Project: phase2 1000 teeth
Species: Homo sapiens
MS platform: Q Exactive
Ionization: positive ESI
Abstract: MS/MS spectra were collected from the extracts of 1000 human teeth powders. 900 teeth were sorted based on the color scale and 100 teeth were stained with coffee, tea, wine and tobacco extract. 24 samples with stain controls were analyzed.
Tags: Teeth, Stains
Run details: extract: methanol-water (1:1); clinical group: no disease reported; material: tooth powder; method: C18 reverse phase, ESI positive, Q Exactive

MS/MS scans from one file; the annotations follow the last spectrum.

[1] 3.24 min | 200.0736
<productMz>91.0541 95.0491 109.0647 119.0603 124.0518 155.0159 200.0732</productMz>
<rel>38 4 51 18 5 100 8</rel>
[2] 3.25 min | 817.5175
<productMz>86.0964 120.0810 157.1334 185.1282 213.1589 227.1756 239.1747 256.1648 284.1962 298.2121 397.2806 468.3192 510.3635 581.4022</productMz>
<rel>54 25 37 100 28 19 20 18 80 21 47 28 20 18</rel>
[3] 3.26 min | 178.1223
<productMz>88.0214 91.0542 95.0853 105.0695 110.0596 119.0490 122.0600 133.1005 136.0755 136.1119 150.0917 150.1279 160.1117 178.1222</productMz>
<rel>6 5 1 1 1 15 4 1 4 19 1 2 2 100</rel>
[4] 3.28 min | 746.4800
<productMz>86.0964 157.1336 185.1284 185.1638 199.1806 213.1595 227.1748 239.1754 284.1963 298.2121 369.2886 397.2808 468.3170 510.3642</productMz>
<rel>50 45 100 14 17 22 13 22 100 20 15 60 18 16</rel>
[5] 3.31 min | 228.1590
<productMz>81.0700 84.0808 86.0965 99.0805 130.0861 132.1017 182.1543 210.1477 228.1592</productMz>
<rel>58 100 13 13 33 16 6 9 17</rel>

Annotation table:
1 (200.0736): Ion formula C9H14NO2S+; adduct and structure open.
Peaks: 91.0541 C7H7+ (C2H7NO2S lost) | 109.0647 C7H9O+ (C2H5NOS lost) | 155.0159 C7H7O2S+ (C2H7N lost) | 200.0732 C9H14NO2S+ (precursor)
2 (817.5175): Likely formula C41H68N8O9 ([M+H]+, ion C41H69N8O9+).
Peaks: 86.0964 C5H12N+ | 120.0810 C8H10N+ | 157.1334 C8H17N2O+ | 185.1282 C9H17N2O2+ | 213.1589 C11H21N2O2+ | 227.1756 C12H23N2O2+ | 239.1747 C13H23N2O2+ | 256.1648 C12H22N3O3+ | 284.1962 C14H26N3O3+ | 298.2121 C15H28N3O3+
3 (178.1223): Ion formula C11H16NO+; adduct and structure open.
Peaks: 91.0542 C7H7+ (C4H9NO lost) | 95.0853 C7H11+ (C4H5NO lost) | 105.0695 C8H9+ (C3H7NO lost) | 110.0596 C6H8NO+ (C5H8 lost) | 119.0490 C8H7O+ (C3H9N lost) | 122.0600 C7H8NO+ (C4H8 lost) | 133.1005 C10H13+ (CH3NO lost) | 136.0755 C8H10NO+ (C3H6 lost) | 136.1119 C9H14N+ (C2H2O lost) | 150.0917 C9H12NO+ (C2H4 lost) | 150.1279 C10H16N+ (CO lost) | 160.1117 C11H14N+ (H2O lost) | 178.1222 C11H16NO+ (precursor)
4 (746.4800): Likely formula C38H63N7O8 ([M+H]+, ion C38H64N7O8+).
Peaks: 86.0964 C5H12N+ | 157.1336 C8H17N2O+ | 185.1284 C9H17N2O2+ | 185.1638 C10H21N2O+ | 199.1806 C11H23N2O+ | 213.1595 C11H21N2O2+ | 227.1748 C12H23N2O2+ | 239.1754 C13H23N2O2+ | 284.1963 C14H26N3O3+ | 298.2121 C15H28N3O3+ | 468.3170 C23H42N5O5+ | 510.3642 C26H48N5O5+
5 (228.1590): Likely formula C12H21NO3 ([M+H]+, ion C12H22NO3+).
Structure candidates for C12H21NO3 [M+H]+, most likely first: 1-(4-methylpentanoylamino)cyclopentane-1-carboxylic acid, CC(C)CCC(=O)NC1(C(=O)O)CCCC1, p=0.10 | something else, p=0.90
Peaks: 81.0700 C6H9+ (C6H13NO3 lost) | 84.0808 C5H10N+ (C7H12O3 lost) | 86.0965 C5H12N+ (C7H10O3 lost) | 99.0805 C6H11O+ (C6H11NO2 lost) | 130.0861 C6H12NO2+ (C6H10O lost) | 132.1017 C6H14NO2+ (C6H8O lost) | 182.1543 C11H20NO+ (CH2O2 lost) | 210.1477 C12H20NO2+ (H2O lost) | 228.1592 C12H22NO3+ (precursor)
